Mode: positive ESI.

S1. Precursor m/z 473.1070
'311.055' '7' <C17H11O6+> / '323.056' '14' <C18H11O6+> / '341.065' '100' <C18H13O7+> / '353.065' '44' <C19H13O7+> / '367.082' '10' <C20H15O7+> / '381.098' '10' <C21H17O7+> / '395.076' '86' <C21H15O8+> / '407.077' '17' <C22H15O8+> / '409.093' '5' <C22H17O8+> / '419.075' '21' <C23H15O8+> / '425.086' '19' <C22H17O9+> / '437.087' '36' <C23H17O9+> / '455.097' '32' <C23H19O10+> / '473.108' '92' <C23H21O11+ (precursor)>
-> Ion formula C23H21O11+; adduct and structure open. (p = 0.99). RT 2.0 min.

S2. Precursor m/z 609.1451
'339.050' '52' <C18H11O7+> / '365.065' '51' / '369.062' '37' <C19H13O8+> / '393.060' '67' / '423.070' '51' / '435.072' '34' / '441.082' '66' <C22H17O10+> / '443.099' '39' / '453.080' '44' / '467.098' '41' <C24H19O10+> / '471.092' '100' <C23H19O11+> / '495.092' '78' <C25H19O11+> / '525.103' '32' <C26H21O12+> / '555.111' '31'
-> C27H29O16+; most likely C27H28O16 as [M+H]+. No structure assigned. (p = 1.00). RT 2.0 min.

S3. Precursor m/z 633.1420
'423.069' '3' / '453.081' '4' <C21H18NaO10+> / '477.081' '3' / '483.090' '3' / '495.090' '11' <C23H20NaO11+> / '507.093' '4' <C26H19O11+> / '513.101' '19' <C23H22NaO12+> / '525.101' '24' <C24H22NaO12+> / '537.102' '6' / '543.112' '19' <C24H24NaO13+> / '579.110' '7' / '597.121' '24' / '615.132' '100' <C27H28NaO15+> / '633.142' '73' <C27H30NaO16+ (precursor)>
-> [M+Na]+ of C27H30O16: Luteolin 6-C-glucoside 8-C-arabinoside, O=c1cc(-c2ccc(O)c(O)c2)oc2c(C3OC(CO)C(O)C(O)C3O)c(O)c(C3OC(CO)C(O)C(O)C3O)c(O)c12, or an isomer much like it. Class: Flavonoids. (p = 0.91). RT 2.0 min.
Chance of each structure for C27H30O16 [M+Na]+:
- Luteolin 6-C-glucoside 8-C-arabinoside, O=c1cc(-c2ccc(O)c(O)c2)oc2c(C3OC(CO)C(O)C(O)C3O)c(O)c(C3OC(CO)C(O)C(O)C3O)c(O)c12: 36%
- something else: 64%

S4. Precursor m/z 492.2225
'85.029' '2' / '232.088' '5' / '239.107' '3' / '248.107' '7' <C17H14NO+> / '249.115' '11' <C17H15NO+•> / '251.107' '4' / '253.122' '8' <C17H17O2+> / '263.107' '13' <C18H15O2+> / '265.107' '3' / '280.133' '100' <C18H18NO2+> / '282.149' '10' <C18H20NO2+> / '298.144' '19' <C18H20NO3+> / '460.197' '13' <C24H30NO8+> / '492.223' '40' <C25H34NO9+ (precursor)>
-> C25H34NO9+; most likely C25H33NO9 as [M+H]+. No structure assigned. (p = 0.96). RT 2.0 min.

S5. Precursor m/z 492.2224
'232.088' '4' / '239.106' '3' / '248.106' '6' <C17H14NO+> / '249.115' '10' / '251.107' '4' <C17H15O2+> / '253.122' '9' <C17H17O2+> / '255.101' '2' / '263.107' '11' <C18H15O2+> / '280.133' '100' <C18H18NO2+> / '281.116' '3' / '282.149' '10' <C18H20NO2+> / '298.144' '19' <C18H20NO3+> / '460.196' '12' <C24H30NO8+> / '492.223' '43' <C25H34NO9+ (precursor)>
-> C25H34NO9+; most likely C25H33NO9 as [M+H]+. No structure assigned. (p = 0.96). RT 3.4 min.

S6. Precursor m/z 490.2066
'247.099' '34' <C17H13NO+•> / '249.115' '2' / '278.118' '100' <C18H16NO2+> / '279.125' '19' <C18H17NO2+•> / '296.128' '7' <C18H18NO3+> / '310.144' '60' <C19H20NO3+> / '458.181' '18' <C24H28NO8+> / '490.207' '18' <C25H32NO9+ (precursor)>
-> Ion formula C25H32NO9+; adduct and structure open. (p = 0.99). RT 3.5 min.

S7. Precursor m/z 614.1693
'428.096' '55' / '446.106' '77' / '458.108' '36' / '474.111' '36' / '476.117' '100' / '500.117' '88' / '518.126' '51' / '530.127' '61' / '542.127' '43' / '548.135' '35' / '560.136' '58' <C25H22F2N4O9+•> / '578.148' '58' <C28H22F2N5O7+> / '596.158' '74' <C28H24F2N5O8+> / '614.168' '48' <C28H26F2N5O9+ (precursor)>
-> Formula only (level 4): C28H25F2N5O9, [M+H]+. RT 3.6 min.

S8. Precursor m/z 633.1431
'423.068' '4' <C20H16NaO9+> / '453.079' '6' <C21H18NaO10+> / '483.089' '4' <C22H20NaO11+> / '495.089' '12' <C23H20NaO11+> / '507.091' '4' / '513.101' '17' <C23H22NaO12+> / '525.100' '29' <C24H22NaO12+> / '537.103' '4' / '543.111' '26' <C24H24NaO13+> / '549.097' '3' / '579.113' '7' / '597.122' '24' / '615.132' '88' <C27H28NaO15+> / '633.142' '100' <C27H30NaO16+ (precursor)>
-> [M+Na]+ of C27H30O16: Luteolin 6-C-glucoside 8-C-arabinoside, O=c1cc(-c2ccc(O)c(O)c2)oc2c(C3OC(CO)C(O)C(O)C3O)c(O)c(C3OC(CO)C(O)C(O)C3O)c(O)c12, or an isomer much like it. (p = 0.90). RT 3.6 min.
Chance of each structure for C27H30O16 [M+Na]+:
- Luteolin 6-C-glucoside 8-C-arabinoside, O=c1cc(-c2ccc(O)c(O)c2)oc2c(C3OC(CO)C(O)C(O)C3O)c(O)c(C3OC(CO)C(O)C(O)C3O)c(O)c12: 29%
- something else: 71%

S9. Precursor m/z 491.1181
'287.055' '45' <C15H11O6+> / '311.147' '9' / '323.055' '28' <C18H11O6+> / '341.066' '29' <C18H13O7+> / '353.065' '100' <C19H13O7+> / '371.076' '68' <C19H15O8+> / '383.075' '10' / '395.076' '54' <C21H15O8+> / '407.075' '25' / '419.075' '9' <C23H15O8+> / '437.087' '29' <C23H17O9+> / '455.098' '30' <C23H19O10+> / '473.108' '50' <C23H21O11+> / '491.118' '17' <C23H23O12+ (precursor)>
-> C23H23O12+; most likely C23H22O12 as [M+H]+. No structure assigned. (p = 0.93). RT 3.6 min.

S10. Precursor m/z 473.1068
'323.055' '20' <C18H11O6+> / '341.066' '95' <C18H13O7+> / '341.107' '5' / '353.065' '42' <C19H13O7+> / '367.081' '11' <C20H15O7+> / '381.097' '7' <C21H17O7+> / '383.078' '5' <C20H15O8+> / '395.076' '100' <C21H15O8+> / '407.076' '18' <C22H15O8+> / '419.076' '24' <C23H15O8+> / '425.088' '19' <C22H17O9+> / '437.086' '43' <C23H17O9+> / '455.097' '38' <C23H19O10+> / '473.108' '76' <C23H21O11+ (precursor)>
-> Ion formula C23H21O11+; adduct and structure open. (p = 0.99). RT 3.6 min.

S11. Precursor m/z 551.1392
'365.066' '24' / '395.076' '71' / '407.076' '52' <C22H15O8+> / '413.087' '44' <C21H17O9+> / '425.086' '68' <C22H17O9+> / '443.097' '38' <C22H19O10+> / '449.087' '48' <C24H17O9+> / '461.088' '27' <C25H17O9+> / '467.097' '42' <C24H19O10+> / '479.098' '43' <C25H19O10+> / '485.108' '43' <C24H21O11+> / '497.108' '100' <C25H21O11+> / '515.118' '63' <C25H23O12+> / '533.129' '21' <C25H25O13+>
-> C25H27O14+; most likely C25H26O14 as [M+H]+. No structure assigned. (p = 0.99). RT 3.8 min.
Chance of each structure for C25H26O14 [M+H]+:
- 6,8-Di-C-arabionopyranosylluteolin, O=c1cc(-c2ccc(O)c(O)c2)oc2c(C3OCC(O)C(O)C3O)c(O)c(C3OCC(O)C(O)C3O)c(O)c12: 20%
- something else: 80%

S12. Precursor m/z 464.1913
'85.029' '2' / '137.060' '3' / '161.060' '6' <C10H9O2+> / '164.071' '98' <C9H10NO2+> / '280.133' '3' / '285.112' '13' <C17H17O4+> / '302.139' '37' <C17H20NO4+> / '326.123' '18' <C15H20NO7+> / '464.191' '100' <C23H30NO9+ (precursor)>
-> C23H30NO9+; most likely C23H29NO9 as [M+H]+. No structure assigned. Class: Isoquinolines and derivatives. (p = 0.99). RT 3.8 min.

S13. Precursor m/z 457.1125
'295.060' '5' <C17H11O5+> / '307.060' '16' <C18H11O5+> / '325.070' '92' <C18H13O6+> / '337.070' '47' <C19H13O6+> / '351.086' '9' <C20H15O6+> / '365.102' '9' <C21H17O6+> / '367.081' '7' <C20H15O7+> / '379.081' '100' <C21H15O7+> / '391.081' '18' <C22H15O7+> / '403.081' '24' <C23H15O7+> / '409.092' '17' <C22H17O8+> / '421.092' '35' <C23H17O8+> / '439.102' '37' <C23H19O9+> / '457.113' '78' <C23H21O10+ (precursor)>
-> Ion formula C23H21O10+; adduct and structure open. Possibly formed in the source. (p = 1.00). RT 3.8 min.

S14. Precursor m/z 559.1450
'295.060' '29' <C17H11O5+> / '349.071' '55' <C20H13O6+> / '391.081' '48' <C22H15O7+> / '403.080' '35' / '409.093' '33' <C22H17O8+> / '421.093' '32' <C23H17O8+> / '427.103' '100' <C22H19O9+> / '439.102' '29' <C23H19O9+> / '481.114' '52' <C25H21O10+> / '505.114' '31' <C27H21O10+> / '511.125' '43' <C26H23O11+> / '523.123' '65' <C27H23O11+> / '541.135' '89' <C27H25O12+> / '559.143' '66' <C27H27O13+ (precursor)>
-> Ion formula C27H27O13+; adduct and structure open. (p = 1.00). RT 3.8 min.

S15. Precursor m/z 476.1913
'207.080' '3' / '217.065' '4' <C16H9O+> / '234.091' '14' <C16H12NO+> / '235.076' '5' <C16H11O2+> / '237.091' '7' <C16H13O2+> / '247.075' '6' <C17H11O2+> / '264.102' '100' <C17H14NO2+> / '265.110' '2' / '266.117' '10' <C17H16NO2+> / '282.112' '22' <C17H16NO3+> / '296.128' '5' <C18H18NO3+> / '338.073' '2' / '444.165' '15' <C23H26NO8+> / '476.191' '55' <C24H30NO9+ (precursor)>
-> C24H30NO9+; most likely C24H29NO9 as [M+H]+. No structure assigned. (p = 0.99). RT 3.9 min.

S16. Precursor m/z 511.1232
'295.060' '19' <C17H11O5+> / '349.071' '42' <C20H13O6+> / '361.071' '13' <C21H13O6+> / '379.081' '34' <C21H15O7+> / '391.081' '58' <C22H15O7+> / '409.092' '18' <C22H17O8+> / '415.081' '23' <C24H15O7+> / '427.103' '50' <C22H19O9+> / '433.092' '51' <C24H17O8+> / '445.092' '15' <C25H17O8+> / '457.091' '12' <C26H17O8+> / '475.102' '18' <C26H19O9+> / '493.113' '31' <C26H21O10+> / '511.124' '100' <C26H23O11+ (precursor)>
-> Ion formula C26H23O11+; adduct and structure open. Possibly formed in the source. (p = 0.99). RT 4.1 min.

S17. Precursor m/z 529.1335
'295.060' '26' <C17H11O5+> / '349.070' '44' <C20H13O6+> / '361.070' '20' <C21H13O6+> / '379.081' '52' <C21H15O7+> / '391.081' '85' <C22H15O7+> / '409.092' '65' <C22H17O8+> / '427.103' '52' <C22H19O9+> / '433.092' '54' <C24H17O8+> / '445.091' '20' <C25H17O8+> / '475.102' '25' <C26H19O9+> / '481.113' '25' <C25H21O10+> / '493.113' '32' <C26H21O10+> / '511.124' '100' <C26H23O11+> / '529.134' '28' <C26H25O12+ (precursor)>
-> Ion formula C26H25O12+; adduct and structure open. Class: Flavonoids. (p = 0.93). RT 4.1 min.

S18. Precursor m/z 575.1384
'325.071' '28' <C18H13O6+> / '379.081' '33' <C21H15O7+> / '391.081' '39' <C22H15O7+> / '409.092' '66' <C22H17O8+> / '421.091' '39' <C23H17O8+> / '427.103' '77' <C22H19O9+> / '439.102' '46' <C23H19O9+> / '457.114' '57' <C23H21O10+> / '463.103' '37' <C25H19O9+> / '481.113' '100' <C25H21O10+> / '511.124' '43' <C26H23O11+> / '523.124' '40' / '541.135' '56' / '559.144' '38'
-> Ion formula C27H27O14+; adduct and structure open. (p = 0.95). RT 4.1 min.

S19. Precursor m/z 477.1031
'309.039' '100' <C17H9O6+> / '327.050' '56' <C17H11O7+> / '339.050' '74' <C18H11O7+> / '349.071' '8' <C20H13O6+> / '357.061' '20' <C18H13O8+> / '363.050' '96' <C20H11O7+> / '375.050' '23' <C21H11O7+> / '381.060' '26' <C20H13O8+> / '387.048' '8' / '393.060' '33' <C21H13O8+> / '405.060' '61' <C22H13O8+> / '411.071' '19' <C21H15O9+> / '423.071' '32' <C22H15O9+> / '441.081' '20' <C22H17O10+>
-> C22H21O12+; most likely C22H20O12 as [M+H]+. No structure assigned. (p = 0.97). RT 4.2 min.
Chance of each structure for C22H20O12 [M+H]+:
- Cc1c(C(=O)O)c(O)cc2c1C(=O)c1c(cc(O)c(C3OC(CO)C(O)C(O)C3O)c1O)C2=O: 30%
- something else: 70%

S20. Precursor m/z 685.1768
'121.029' '100' <C7H5O2+> / '265.070' '7' <C13H13O6+> / '283.081' '29' <C13H15O7+> / '325.071' '8' <C18H13O6+> / '337.071' '7' <C19H13O6+> / '379.081' '10' <C21H15O7+> / '391.081' '18' <C22H15O7+> / '409.091' '12' <C22H17O8+> / '499.103' '11' / '529.114' '13' / '547.127' '10' / '565.134' '7' <C29H25O12+> / '619.146' '11' <C32H27O13+> / '649.156' '7' <C33H29O14+>
-> C33H33O16+; most likely C33H32O16 as [M+H]+. No structure assigned. Class: Flavonoids. (p = 0.96). RT 4.4 min.
Chance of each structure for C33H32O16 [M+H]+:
- O=C(OC1C(c2c(O)c(C3OCC(O)C(O)C3O)c(O)c3c(=O)cc(-c4ccc(O)cc4)oc23)OC(CO)C(O)C1O)c1ccc(O)cc1 (in silico): 8%
- O=C(OC1C(c2c(O)c(C3OCC(O)C(O)C3O)c3oc(-c4ccc(O)cc4)cc(=O)c3c2O)OC(CO)C(O)C1O)c1ccc(O)cc1 (in silico): 4%
- something else: 88%

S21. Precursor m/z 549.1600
'337.070' '28' <C19H13O6+> / '379.081' '47' / '405.097' '44' <C23H17O7+> / '409.092' '28' / '423.107' '49' <C23H19O8+> / '427.102' '32' <C22H19O9+> / '433.091' '24' <C24H17O8+> / '447.107' '21' <C25H19O8+> / '451.102' '35' <C24H19O9+> / '459.107' '36' <C26H19O8+> / '469.113' '35' <C24H21O10+> / '477.118' '47' <C26H21O9+> / '495.128' '100' <C26H23O10+> / '513.139' '67' <C26H25O11+>
-> C26H29O13+; most likely C26H28O13 as [M+H]+. No structure assigned. Class: Flavonoids. (p = 1.00). RT 4.5 min.
Chance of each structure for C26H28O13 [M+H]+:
- CC1OC(c2c(O)c(C3OCC(O)C(O)C3O)c3oc(-c4ccc(O)cc4)cc(=O)c3c2O)C(O)C(O)C1O (in silico): 8%
- CC1OC(c2c(O)c(C3OCC(O)C(O)C3O)c(O)c3c(=O)cc(-c4ccc(O)cc4)oc23)C(O)C(O)C1O (in silico): 4%
- something else: 88%

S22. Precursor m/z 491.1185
'295.060' '24' <C17H11O5+> / '323.055' '20' / '325.070' '23' <C18H13O6+> / '341.065' '100' <C18H13O7+> / '353.065' '73' <C19H13O7+> / '371.076' '60' <C19H15O8+> / '391.081' '23' <C22H15O7+> / '395.076' '87' <C21H15O8+> / '407.076' '13' <C22H15O8+> / '419.076' '23' <C23H15O8+> / '425.087' '33' <C22H17O9+> / '437.087' '39' <C23H17O9+> / '455.097' '39' <C23H19O10+> / '473.108' '21' <C23H21O11+>
-> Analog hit: a known compound | O=C1c2c(O)cc(O)cc2OC(c2ccc(O)c(OC3OC(CO)C(O)C(O)C3O)c2)C1O | [M+H-H2O]+ | delta +42.0106 | +C2H2O. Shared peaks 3, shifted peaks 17. That gives C23H23O12+. Treat the relationship as a lead only. RT 4.6 min.

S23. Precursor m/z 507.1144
'311.055' '63' <C17H11O6+> / '327.105' '38' / '341.065' '84' <C18H13O7+> / '365.065' '65' <C20H13O7+> / '369.060' '100' <C19H13O8+> / '387.071' '45' <C19H15O9+> / '395.076' '27' <C21H15O8+> / '407.076' '35' <C22H15O8+> / '425.086' '69' <C22H17O9+> / '443.097' '94' <C22H19O10+> / '453.081' '28' <C23H17O10+> / '471.092' '68' <C23H19O11+> / '489.102' '52' <C23H21O12+> / '507.111' '29' <C23H23O13+ (precursor)>
-> C23H23O13+; most likely C23H22O13 as [M+H]+. No structure assigned. (p = 0.96). RT 4.7 min.

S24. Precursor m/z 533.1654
'307.060' '39' <C18H11O5+> / '321.075' '52' <C19H13O5+> / '351.086' '30' <C20H15O6+> / '365.102' '100' <C21H17O6+> / '377.102' '45' / '395.113' '71' <C22H19O7+> / '405.096' '52' / '413.125' '29' / '419.113' '59' <C24H19O7+> / '437.124' '74' <C24H21O8+> / '461.124' '41' <C26H21O8+> / '479.135' '45' <C26H23O9+> / '497.146' '42' <C26H25O10+> / '515.156' '29' <C26H27O11+>
-> C26H29O12+; most likely C26H28O12 as [M+H]+. No structure assigned. (p = 0.96). RT 4.7 min.

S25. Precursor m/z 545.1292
'379.081' '13' <C21H15O7+> / '395.076' '28' <C21H15O8+> / '407.076' '49' <C22H15O8+> / '425.086' '74' <C22H17O9+> / '437.086' '20' <C23H17O9+> / '449.085' '27' / '455.098' '16' <C23H19O10+> / '461.086' '27' <C25H17O9+> / '473.086' '15' / '479.096' '45' <C25H19O10+> / '491.097' '45' <C26H19O10+> / '509.107' '81' <C26H21O11+> / '527.118' '100' <C26H23O12+> / '545.126' '60' <C26H25O13+ (precursor)>
-> Ion formula probably C26H25O13+. (p = 0.78). RT 4.7 min.

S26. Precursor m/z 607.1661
'325.070' '38' <C18H13O6+> / '349.071' '46' <C20H13O6+> / '379.081' '57' <C21H15O7+> / '391.081' '94' / '409.092' '100' <C22H17O8+> / '427.102' '76' <C22H19O9+> / '433.091' '40' / '451.102' '37' / '469.113' '74' <C24H21O10+> / '523.124' '70' <C27H23O11+> / '535.124' '27' <C28H23O11+> / '541.134' '38' <C27H25O12+> / '553.134' '80' <C28H25O12+> / '571.145' '37' <C28H27O13+>
-> Level 3: related to the [M+H]+ ion of Isoschaftoside, O=c1cc(-c2ccc(O)cc2)oc2c(C3OC(CO)C(O)C(O)C3O)c(O)c(C3OCC(O)C(O)C3O)c(O)c12, with +C2H2O (+42.0106 Da). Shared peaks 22, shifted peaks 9. Ion C28H31O15+, neutral C28H30O15. The scaffold is a hypothesis. RT 4.7 min.

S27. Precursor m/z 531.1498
'295.060' '20' <C17H11O5+> / '325.070' '23' <C18H13O6+> / '349.071' '20' <C20H13O6+> / '381.097' '26' <C21H17O7+> / '391.081' '24' / '393.097' '81' <C22H17O7+> / '411.108' '82' <C22H19O8+> / '435.108' '25' <C24H19O8+> / '447.108' '57' <C25H19O8+> / '459.107' '33' <C26H19O8+> / '465.118' '45' <C25H21O9+> / '477.118' '67' <C26H21O9+> / '495.129' '100' <C26H23O10+> / '513.140' '42' <C26H25O11+>
-> Ion formula probably C26H27O12+. (p = 0.89). RT 4.8 min.

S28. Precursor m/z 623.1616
'271.060' '26' <C15H11O5+> / '325.073' '40' / '349.069' '46' / '379.083' '42' / '391.080' '78' / '409.093' '100' <C22H17O8+> / '427.103' '68' <C22H19O9+> / '433.093' '29' / '467.097' '40' / '485.109' '66' <C24H21O11+> / '539.119' '66' <C27H23O12+> / '557.129' '28' <C27H25O13+> / '569.129' '64' <C28H25O13+> / '587.139' '25' <C28H27O14+>
-> Ion formula C28H31O16+; adduct and structure open. Class: Flavonoids. (p = 0.91). RT 4.9 min.

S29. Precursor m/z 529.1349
'349.071' '25' <C20H13O6+> / '367.080' '18' / '379.081' '57' <C21H15O7+> / '391.081' '58' <C22H15O7+> / '409.092' '74' <C22H17O8+> / '419.114' '18' <C24H19O7+> / '433.093' '48' <C24H17O8+> / '445.092' '18' <C25H17O8+> / '463.103' '38' <C25H19O9+> / '475.104' '25' <C26H19O9+> / '481.112' '33' <C25H21O10+> / '493.113' '58' <C26H21O10+> / '511.123' '100' <C26H23O11+> / '529.131' '31' <C26H25O12+ (precursor)>
-> Ion formula C26H25O12+; adduct and structure open. Class: Flavonoids. (p = 0.93). RT 4.9 min.

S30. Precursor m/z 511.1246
'365.102' '6' <C21H17O6+> / '367.082' '7' <C20H15O7+> / '379.081' '9' <C21H15O7+> / '391.081' '81' <C22H15O7+> / '405.097' '11' <C23H17O7+> / '417.097' '9' <C24H17O7+> / '421.092' '56' <C23H17O8+> / '431.113' '7' <C25H19O7+> / '433.097' '11' / '445.092' '100' <C25H17O8+> / '457.091' '28' <C26H17O8+> / '475.103' '86' <C26H19O9+> / '493.114' '6' <C26H21O10+> / '511.125' '21' <C26H23O11+ (precursor)>
-> Ion formula C26H23O11+; adduct and structure open. Possibly formed in the source. (p = 0.96). RT 4.9 min.

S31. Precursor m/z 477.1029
'301.071' '100' <C16H13O6+> / '309.039' '7' <C17H9O6+> / '311.055' '6' <C17H11O6+> / '339.049' '6' <C18H11O7+> / '341.065' '7' <C18H13O7+> / '363.048' '5' / '365.066' '7' <C20H13O7+> / '369.061' '8' <C19H13O8+> / '395.076' '21' <C21H15O8+> / '413.086' '15' <C21H17O9+> / '423.070' '9' <C22H15O9+> / '441.082' '15' <C22H17O10+> / '459.092' '12' <C22H19O11+> / '477.103' '9' <C22H21O12+ (precursor)>
-> C22H21O12+; most likely C22H20O12 as [M+H]+. No structure assigned. (p = 0.99). RT 5.0 min.

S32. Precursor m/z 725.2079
'131.049' '100' <C9H7O+> / '177.055' '20' <C10H9O3+> / '275.092' '4' <C15H15O5+> / '293.102' '16' <C15H17O6+> / '337.070' '8' <C19H13O6+> / '379.081' '8' <C21H15O7+> / '391.081' '5' <C22H15O7+> / '403.081' '5' <C23H15O7+> / '455.112' '6' <C27H19O7+> / '509.123' '6' / '575.156' '9' <C31H27O11+> / '587.157' '6' <C32H27O11+> / '605.163' '4' / '629.163' '10'
-> C36H37O16+; most likely C36H36O16 as [M+H]+. No structure assigned. Class: Flavonoids. (p = 0.97). RT 5.1 min.
Chance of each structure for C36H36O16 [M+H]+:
- O=C(C=Cc1ccccc1)OC1C(c2c(O)c(C3OC(CO)C(O)C(O)C3O)c(O)c3c(=O)cc(-c4ccc(O)cc4)oc23)OC(CO)C(O)C1O (in silico): 9%
- O=C(C=Cc1ccccc1)OC1C(c2c(O)c(C3OC(CO)C(O)C(O)C3O)c3oc(-c4ccc(O)cc4)cc(=O)c3c2O)OC(CO)C(O)C1O (in silico): 5%
- something else: 86%

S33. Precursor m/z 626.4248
'86.097' '12' <C5H12N+> / '115.087' '15' <C5H11N2O+> / '185.129' '9' <C9H17N2O2+> / '198.123' '7' <C9H16N3O2+> / '216.134' '24' <C9H18N3O3+> / '227.175' '18' <C12H23N2O2+> / '298.212' '30' <C15H28N3O3+> / '329.218' '9' <C15H29N4O4+> / '381.249' '10' <C19H33N4O4+> / '383.302' '9' <C20H39N4O3+> / '399.260' '10' <C19H35N4O5+> / '513.339' '14' <C24H45N6O6+> / '608.413' '22' <C30H54N7O6+> / '626.423' '100' <C30H56N7O7+ (precursor)>
-> C30H56N7O7+; most likely C30H55N7O7 as [M+H]+. No structure assigned. (p = 0.94). RT 5.3 min.

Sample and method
Species: Erythrina herbacea
MS platform: Orbitrap Fusion
Setting: botanical garden, adult live plants
Dataset: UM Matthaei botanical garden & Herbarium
